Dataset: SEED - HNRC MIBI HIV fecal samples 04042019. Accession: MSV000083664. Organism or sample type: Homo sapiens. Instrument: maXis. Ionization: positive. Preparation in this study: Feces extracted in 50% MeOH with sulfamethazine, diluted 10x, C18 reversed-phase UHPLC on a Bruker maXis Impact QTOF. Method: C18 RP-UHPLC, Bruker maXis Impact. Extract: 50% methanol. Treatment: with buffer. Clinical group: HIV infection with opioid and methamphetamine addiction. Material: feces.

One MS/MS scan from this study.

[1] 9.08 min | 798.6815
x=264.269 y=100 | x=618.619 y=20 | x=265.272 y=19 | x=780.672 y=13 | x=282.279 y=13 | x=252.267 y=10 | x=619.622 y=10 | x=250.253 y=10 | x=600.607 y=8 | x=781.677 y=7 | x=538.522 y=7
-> Fragments are those of a hexosylceramide. Mass fits HexCer 18:1;O2/23:0, C47H91NO8, as [M+H]+. Double-bond positions are not determined.
Peak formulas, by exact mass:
- 250.253: C17H32N+
- 252.267: C17H34N+
- 264.269: C18H34N+
- 282.279: C18H36NO+
- 600.607: C41H78NO+
- 618.619: C41H80NO2+
- 780.672: C47H90NO7+
